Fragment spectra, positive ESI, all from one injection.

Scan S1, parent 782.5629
86.096 22 C5H12N+
146.982 23 C2H5NaO4P+
184.073 100
252.142 6
325.814 5
385.847 4
462.682 5
472.550 4
599.502 12
723.492 8 C39H73NaO8P+ (C3H9N lost)
What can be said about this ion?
The ion is C42H82NNaO8P+. Class: Glycerophospholipids. Elutes at 7.6 min.

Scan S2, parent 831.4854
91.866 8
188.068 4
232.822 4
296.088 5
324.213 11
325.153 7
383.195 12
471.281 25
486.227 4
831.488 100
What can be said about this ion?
No annotation. Elutes at 6.9 min.

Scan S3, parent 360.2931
105.037 26 C4H9OS+
122.063 16 C4H12NOS+
296.295 100 C19H38NO+ (CH4OS lost)
360.293 6 precursor
Best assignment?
C20H42NO2S+; most likely C20H41NO2S as [M+H]+. No structure assigned. Elutes at 5.7 min.
Candidates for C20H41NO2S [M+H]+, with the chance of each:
CCCCCCCCCCCCCCCC(=O)NCCCS(C)=O (in silico) (0.15)
something else (0.85)

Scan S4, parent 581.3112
119.086 11 C9H11+
133.101 8 C10H13+
145.101 14 C11H13+
157.101 8 C12H13+
161.132 7 C12H17+
171.117 7 C13H15+
197.133 10 C15H17+
209.132 7 C16H17+
537.284 8
581.312 100 precursor
What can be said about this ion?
Formula only (level 4): C32H46O8, [M+Na]+. Elutes at 6.4 min.

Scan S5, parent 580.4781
81.070 69 C6H9+
83.086 48 C6H11+
95.086 100 C7H11+
97.101 63 C7H13+
109.101 52 C8H13+
111.117 38 C8H15+
123.117 38 C9H15+
137.132 17 C10H17+
365.378 25
383.387 23 C25H51O2+ (C6H15NO6 lost)
What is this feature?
C31H66NO8+; most likely C31H62O8 as [M+NH4]+. No structure assigned. Elutes at 8.0 min.
Candidates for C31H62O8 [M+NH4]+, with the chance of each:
CC(O)CCCCCCCCCCCCCCCCCCCCC(O)CCOC1OC(CO)C(O)C(O)C1O (in silico) (0.12)
something else (0.88)

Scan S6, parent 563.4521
81.070 69 C6H9+
83.086 45 C6H11+
95.086 100 C7H11+
97.101 64 C7H13+
109.101 59 C8H13+
111.117 39 C8H15+
123.117 35 C9H15+
125.132 15 C9H17+
137.133 19 C10H17+
365.378 17 C25H49O+ (C6H14O7 lost)
Which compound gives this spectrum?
C31H63O8+; most likely C31H62O8 as [M+H]+. No structure assigned. Elutes at 8.0 min.
Candidates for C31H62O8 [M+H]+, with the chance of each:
CC(O)CCCCCCCCCCCCCCCCCCCCC(O)CCOC1OC(CO)C(O)C(O)C1O (in silico) (0.12)
something else (0.88)

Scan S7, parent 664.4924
81.070 15 C6H9+
83.086 13 C6H11+
85.101 7 C6H13+
95.085 25 C7H11+
97.101 9 C7H13+
109.101 9 C8H13+
111.117 5 C8H15+
123.117 7 C9H15+
268.264 5 C17H34NO+
523.471 100 C33H63O4+ (C2H8NO4P lost)
Best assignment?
Level 3: PE 30:0 | C35H70NO8P | [M+H]+. Elutes at 7.6 min.

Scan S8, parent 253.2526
81.070 100 C6H9+ (C11H24O lost)
83.086 17 C6H11+ (C11H22O lost)
95.086 49 C7H11+ (C10H22O lost)
97.101 33 C7H13+ (C10H20O lost)
109.101 38 C8H13+ (C9H20O lost)
111.117 13 C8H15+ (C9H18O lost)
123.117 57 C9H15+ (C8H18O lost)
141.127 90 C9H17O+ (C8H16 lost)
235.242 15 C17H31+ (H2O lost)
253.252 58 precursor
What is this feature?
The ion is C17H33O+. Elutes at 5.9 min.

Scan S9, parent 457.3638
83.060 7 C4H7N2+
84.044 35 C4H6NO+
101.071 8 C4H9N2O+
102.055 5 C4H8NO2+
129.066 17 C5H9N2O2+
130.050 100 C5H8NO3+
147.076 29 C5H11N2O3+
293.284 7 C20H37O+ (C5H12N2O4 lost)
310.311 6 C20H40NO+ (C5H9NO4 lost)
422.325 5 C25H44NO4+ (H2O + NH3 lost)
Which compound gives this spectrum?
C25H49N2O5+; most likely C25H48N2O5 as [M+H]+. No structure assigned. Class: Carboxylic acids and derivatives. Elutes at 6.2 min.
Candidates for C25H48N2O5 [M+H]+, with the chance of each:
CCCCCCCCCCCCCCCCCC(O)CC(=O)NC(CCC(N)=O)C(=O)O (in silico) (0.20)
something else (0.80)

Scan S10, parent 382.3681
81.070 13 C6H9+
93.070 15 C7H9+
95.086 17 C7H11+
107.086 12 C8H11+
109.101 10 C8H13+
121.101 16 C9H13+
318.277 10
346.347 7 C24H44N+ (2 H2O lost)
364.357 100 C24H46NO+ (H2O lost)
382.367 38 precursor
Identity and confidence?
C24H48NO2+; most likely C24H47NO2 as [M+H]+. No structure assigned. Class: Fatty Acyls. Elutes at 5.8 min.

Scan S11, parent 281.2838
81.070 51 C6H9+
83.086 51 C6H11+ (C13H26O lost)
85.101 42 C6H13+ (C13H24O lost)
95.085 100 C7H11+ (C12H26O lost)
97.101 53 C7H13+ (C12H24O lost)
109.101 67 C8H13+ (C11H24O lost)
111.117 22 C8H15+ (C11H22O lost)
113.096 41 C7H13O+ (C12H24 lost)
123.117 23 C9H15+ (C10H22O lost)
263.273 18 C19H35+ (H2O lost)
What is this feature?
The ion is C19H37O+. Elutes at 6.6 min.

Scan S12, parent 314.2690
81.070 33 C6H9+
91.054 12 C7H7+
93.070 11 C7H9+
95.085 34 C7H11+
109.101 25 C8H13+
121.101 21 C9H13+ (C9H23NO3 lost)
123.117 17 C9H15+ (C9H21NO3 lost)
243.210 12 C18H27+ (H9NO3 lost)
261.221 43 C18H29O+ (2 H2O + NH3 lost)
279.232 100 C18H31O2+ (H2O + NH3 lost)
What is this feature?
The ion is C18H36NO3+. Elutes at 5.4 min.

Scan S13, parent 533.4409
81.070 89 C6H9+
83.086 47 C6H11+
95.085 100 C7H11+
97.101 69 C7H13+
109.101 62 C8H13+
111.117 35 C8H15+
123.117 38 C9H15+
137.133 17 C10H17+
347.369 14
365.378 14 C25H49O+ (C5H12O6 lost)
Best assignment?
C30H61O7+; most likely C30H60O7 as [M+H]+. No structure assigned. Class: Fatty Acyls. Elutes at 8.6 min.

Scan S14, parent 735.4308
86.096 16 C5H12N+
120.081 100 C8H10N+
188.143 57 C13H18N+
220.097 8 C12H14NO3+
288.160 9 C17H22NO3+
305.186 30 C17H25N2O3+
373.248 9 C22H33N2O3+
375.264 17 C22H35N2O3+
401.244 13 C23H33N2O4+
707.436 31 C40H59N4O7+ (CO lost)
What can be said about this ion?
C41H59N4O8+; most likely C41H58N4O8 as [M+H]+. No structure assigned. Class: Peptidomimetics. Elutes at 6.6 min.

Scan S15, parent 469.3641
83.061 5 C4H7N2+
84.045 41 C4H6NO+
101.071 8 C4H9N2O+
129.066 21 C5H9N2O2+
130.050 100 C5H8NO3+
147.076 26 C5H11N2O3+
305.282 7
Identity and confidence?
C26H49N2O5+; most likely C26H48N2O5 as [M+H]+. No structure assigned. Class: Carboxylic acids and derivatives. Elutes at 6.0 min.
Candidates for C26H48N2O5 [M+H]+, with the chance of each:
CC(=O)CCCCCCCCCCCCCCCCCCC(=O)NC(CCC(N)=O)C(=O)O (in silico) (0.17)
something else (0.83)

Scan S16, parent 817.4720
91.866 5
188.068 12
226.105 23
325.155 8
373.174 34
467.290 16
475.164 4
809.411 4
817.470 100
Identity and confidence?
Unknown. Elutes at 6.2 min.

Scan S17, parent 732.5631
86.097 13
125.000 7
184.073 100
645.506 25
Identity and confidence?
Not annotated. Elutes at 7.2 min.

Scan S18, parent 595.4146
93.070 46 C7H9+
105.070 61 C8H9+
107.085 51 C8H11+
119.086 100 C9H11+
133.101 64 C10H13+
135.117 55 C10H15+
145.101 99 C11H13+
147.117 47 C11H15+
157.101 60 C12H13+
171.117 47 C13H15+
Which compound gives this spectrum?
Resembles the [M+H]+ spectrum of Astaxanthin (CC(C=CC=C(C)C=CC1C(C)C(=O)C(=O)CC1(C)C)=CC=CC=C(C)C=CC=C(C)C=CC1C(C)C(=O)C(=O)CC1(C)C, m/z 597.3938); the precursor differs by +CH2 -O. Ion C41H55O3+, neutral C41H54O3. The formula is firmer than the structure. Elutes at 7.0 min.

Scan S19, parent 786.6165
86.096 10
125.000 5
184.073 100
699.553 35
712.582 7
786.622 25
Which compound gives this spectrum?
Not annotated. Elutes at 8.3 min.

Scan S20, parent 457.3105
93.070 19 C7H9+
105.070 21 C8H9+
119.086 39 C9H11+
121.101 16 C9H13+
133.065 100 C9H9O+
133.101 22 C10H13+
145.101 25 C11H13+
157.101 25 C12H13+
161.096 17 C11H13O+
203.143 33 C14H19O+
What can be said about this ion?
The ion is C32H41O2+. Class: Prenol lipids. Elutes at 8.2 min.

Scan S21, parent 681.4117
109.101 6 C8H13+
115.087 7
116.918 3
449.282 5
467.292 4 C31H40NaO2+
527.313 12 C33H44NaO4+ (C9H14O2 lost)
603.380 14 C40H52NaO3+ (C2H6O3 lost)
621.384 5
663.399 4
681.412 100 precursor
Identity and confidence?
C42H58NaO6+; most likely C42H58O6 as [M+Na]+. No structure assigned. Class: Prenol lipids. Elutes at 7.6 min.
Candidates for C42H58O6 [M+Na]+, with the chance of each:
Fucoxanthin, CC(=O)OC1CC(C)(C)C(=C=CC(C)=CC=CC(C)=CC=CC=C(C)C=CC=C(C)C(=O)CC23OC2(C)CC(O)CC3(C)C)C(C)(O)C1 (0.30)
something else (0.70)

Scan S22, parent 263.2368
81.070 39 C6H9+ (C12H22O lost)
95.085 52 C7H11+ (C11H20O lost)
107.086 18 C8H11+ (C10H20O lost)
109.101 38 C8H13+ (C10H18O lost)
119.085 19 C9H11+ (C9H20O lost)
121.101 19 C9H13+ (C9H18O lost)
123.116 19 C9H15+ (C9H16O lost)
133.101 26 C10H13+ (C8H18O lost)
245.226 61 C18H29+ (H2O lost)
263.237 100 precursor
What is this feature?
The ion is C18H31O+. Class: Fatty Acyls. Elutes at 5.9 min.

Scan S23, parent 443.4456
81.070 59 C6H9+
83.086 67 C6H11+
85.101 14 C6H13+
95.085 62 C7H11+
97.101 100 C7H13+
109.101 44 C8H13+
111.117 47 C8H15+
123.117 22 C9H15+
125.132 20 C9H17+
407.425 19 C28H55O+ (2 H2O lost)
Annotation?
C28H59O3+; most likely C28H58O3 as [M+H]+. No structure assigned. Class: Fatty Acyls. Elutes at 7.2 min.
Candidates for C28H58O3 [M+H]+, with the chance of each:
octacosane-1,10,28-triol, OCCCCCCCCCCCCCCCCCCC(O)CCCCCCCCCO (0.17)
octacosane-1,3,27-triol, CC(O)CCCCCCCCCCCCCCCCCCCCCCCC(O)CCO (0.06)
something else (0.77)

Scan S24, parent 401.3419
81.070 16 C6H9+
83.086 9 C6H11+
95.085 20 C7H11+
97.101 7 C7H13+
109.101 14 C8H13+
123.117 5 C9H15+
175.112 5 C12H15O+
365.318 5
383.331 11 C27H43O+ (H2O lost)
401.341 100 precursor
Best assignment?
The ion is C27H45O2+. Class: Steroids and steroid derivatives. Elutes at 8.5 min.

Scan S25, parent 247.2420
81.070 22 C6H9+ (C12H22 lost)
93.070 22 C7H9+ (C11H22 lost)
95.085 28 C7H11+ (C11H20 lost)
107.085 24 C8H11+ (C10H20 lost)
109.101 19 C8H13+ (C10H18 lost)
121.101 35 C9H13+ (C9H18 lost)
124.087 41
135.117 45 C10H15+ (C8H16 lost)
149.133 24 C11H17+ (C7H14 lost)
247.242 100 precursor
What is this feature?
The ion is C18H31+. Elutes at 5.7 min.

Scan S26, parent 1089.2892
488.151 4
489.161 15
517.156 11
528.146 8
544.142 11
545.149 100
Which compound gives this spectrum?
No confident match or formula. Elutes at 5.6 min.

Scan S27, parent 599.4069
93.070 23 C7H9+
105.070 23 C8H9+
107.085 34 C8H11+
109.101 33 C8H13+
119.085 55 C9H11+
133.101 29 C10H13+
145.101 36 C11H13+
147.117 100 C11H15+
157.101 30 C12H13+
173.132 41 C13H17+
What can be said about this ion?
The ion is C40H55O4+. Class: Prenol lipids. Elutes at 7.5 min.

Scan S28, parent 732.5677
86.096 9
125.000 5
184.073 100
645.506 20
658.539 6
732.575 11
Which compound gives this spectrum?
No annotation. Elutes at 7.4 min.

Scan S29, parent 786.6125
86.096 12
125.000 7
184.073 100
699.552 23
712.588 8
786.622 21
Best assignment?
Not annotated. Elutes at 8.0 min.

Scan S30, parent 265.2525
81.070 32 C6H9+ (C12H24O lost)
83.086 35 C6H11+ (C12H22O lost)
95.085 49 C7H11+ (C11H22O lost)
97.101 33 C7H13+ (C11H20O lost)
109.101 33 C8H13+ (C10H20O lost)
121.101 34 C9H13+ (C9H20O lost)
135.117 31 C10H15+ (C8H18O lost)
149.132 21 C11H17+ (C7H16O lost)
247.242 52 C18H31+ (H2O lost)
265.252 100 precursor
Which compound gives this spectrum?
The ion is C18H33O+. Class: Fatty Acyls. Elutes at 5.7 min.

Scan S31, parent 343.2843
81.070 26 C6H9+
85.101 49 C6H13+
95.086 54 C7H11+
97.101 30 C7H13+
109.101 32 C8H13+
113.096 64 C7H13O+
161.132 34 C12H17+ (C8H22O4 lost)
261.258 28 C19H33+ (CH6O4 lost)
283.263 53 C18H35O2+ (C2H4O2 lost)
307.263 100 C20H35O2+ (2 H2O lost)
What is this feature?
C20H39O4+; most likely C20H38O4 as [M+H]+. No structure assigned. Elutes at 5.4 min.

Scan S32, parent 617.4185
107.085 10 C8H11+
109.101 100 C8H13+
119.085 10 C9H11+
121.101 11 C9H13+
133.101 12 C10H13+
135.080 9 C9H11O+
147.080 10 C10H11O+
159.080 10 C11H11O+
167.107 10 C10H15O2+
199.148 8 C15H19+
What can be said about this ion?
C40H57O5+; most likely C40H56O5 as [M+H]+. No structure assigned. Class: Prenol lipids. Elutes at 5.6 min.
Candidates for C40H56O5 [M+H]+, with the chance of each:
Fucoxanthinol, CC(C=C=C1C(C)(C)CC(O)CC1(C)O)=CC=CC(C)=CC=CC=C(C)C=CC=C(C)C(=O)CC12OC1(C)CC(O)CC2(C)C (0.44)
Allenicmytiloxanthin, CC(C=C=C1C(C)(C)CC(O)CC1(C)O)=CC=CC(C)=CC=CC=C(C)C=CC=C(C)C(O)=CC(=O)C1(C)CC(O)CC1(C)C (0.05)
CC(C=CC=C(C)C=CC12OC1(C)CC(O)CC2(C)C)=CC=CC=C(C)C=CC=C(C=C=C1C(C)(C)CC(O)CC1(C)O)CO (0.05)
something else (0.46)

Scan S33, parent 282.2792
81.070 27 C6H9+
83.086 46 C6H11+ (C12H25NO lost)
95.086 32 C7H11+ (C11H25NO lost)
97.101 49 C7H13+ (C11H23NO lost)
111.117 24 C8H15+ (C10H21NO lost)
114.091 26 C6H12NO+ (C12H24 lost)
135.117 34 C10H15+ (C8H21NO lost)
247.242 39 C18H31+ (H2O + NH3 lost)
265.252 36 C18H33O+ (NH3 lost)
282.279 100 precursor
Best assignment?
[M+H]+ of FA 18:1 amide, C18H35NO; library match, given at the level the spectrum supports. (fatty acid amide). Elutes at 6.9 min.

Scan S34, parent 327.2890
81.070 60 C6H9+
83.086 56 C6H11+
95.085 100 C7H11+
97.101 74 C7H13+
109.101 53 C8H13+
111.117 36 C8H15+
123.117 35 C9H15+
137.132 22 C10H17+ (C10H22O3 lost)
249.257 25 C18H33+ (C2H6O3 lost)
267.268 36 C18H35O+ (C2H4O2 lost)
Identity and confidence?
The ion is C20H39O3+. Elutes at 7.1 min.

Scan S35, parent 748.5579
116.071 18 C5H10NO2+
264.269 37 C18H34N+
265.252 12 C18H33O+
282.279 62 C18H36NO+
300.288 28 C18H38NO2+
406.331 15 C25H44NO3+
407.334 19
536.503 32 C34H66NO3+
554.514 100 C34H68NO4+ (C6H10O7 lost)
572.524 50 C34H70NO5+ (C6H8O6 lost)
What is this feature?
C40H78NO11+; most likely C40H77NO11 as [M+H]+. No structure assigned. Class: Sphingolipids. Elutes at 8.4 min.
Candidates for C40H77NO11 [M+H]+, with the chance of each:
CCCCCCCCCCCCCCC(O)C(=O)NC(COC1OC(C(=O)O)C(O)C(O)C1O)C(O)C(O)CCCCCCCCCCCCCC (in silico) (0.15)
CCCCCCCCCCCCCCC(O)C(=O)NC(COC1OC(C(=O)O)C(O)C(O)C1O)C(O)C(O)CCCCCCCCCCCC(C)C (in silico) (0.04)
something else (0.81)

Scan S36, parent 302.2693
81.070 17 C6H9+
83.086 21 C6H11+
95.086 21 C7H11+
97.101 29 C7H13+
109.101 31 C8H13+ (C9H23NO3 lost)
111.117 17 C8H15+ (C9H21NO3 lost)
127.112 46 C8H15O+ (C9H21NO2 lost)
231.211 32 C17H27+ (H9NO3 lost)
249.221 23 C17H29O+ (2 H2O + NH3 lost)
285.242 100 C17H33O3+ (NH3 lost)
Identity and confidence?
The ion is C17H36NO3+. Elutes at 5.5 min.

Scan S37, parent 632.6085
83.086 2 C6H11+
91.864 1
95.085 2 C7H11+
121.101 1 C9H13+
126.128 7 C8H16N+
308.295 32 C20H38NO+
325.321 2 C20H41N2O+
379.368 14 C24H47N2O+
632.608 100 precursor
Identity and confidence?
The ion is C40H78N3O2+. Elutes at 8.5 min.

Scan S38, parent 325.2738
81.070 24 C6H9+
83.086 18 C6H11+
93.070 20 C7H9+
95.085 36 C7H11+
109.101 17 C8H13+
115.039 29 C5H7O3+
121.101 22 C9H13+
135.117 17 C10H15+ (C10H22O3 lost)
279.269 24 C19H35O+ (CH2O2 lost)
325.273 100 precursor
Best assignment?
C20H37O3+; most likely C20H36O3 as [M+H]+. No structure assigned. Elutes at 6.6 min.

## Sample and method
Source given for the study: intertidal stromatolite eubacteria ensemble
Mass spectrometer: Q Exactive
Preparation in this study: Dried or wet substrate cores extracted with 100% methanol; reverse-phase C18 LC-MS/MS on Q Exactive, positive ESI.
Setting: Middle of pool
Material: stromatolite substrate core
Extract: methanol (100%)
Core depth: top
Time: day 2
Method: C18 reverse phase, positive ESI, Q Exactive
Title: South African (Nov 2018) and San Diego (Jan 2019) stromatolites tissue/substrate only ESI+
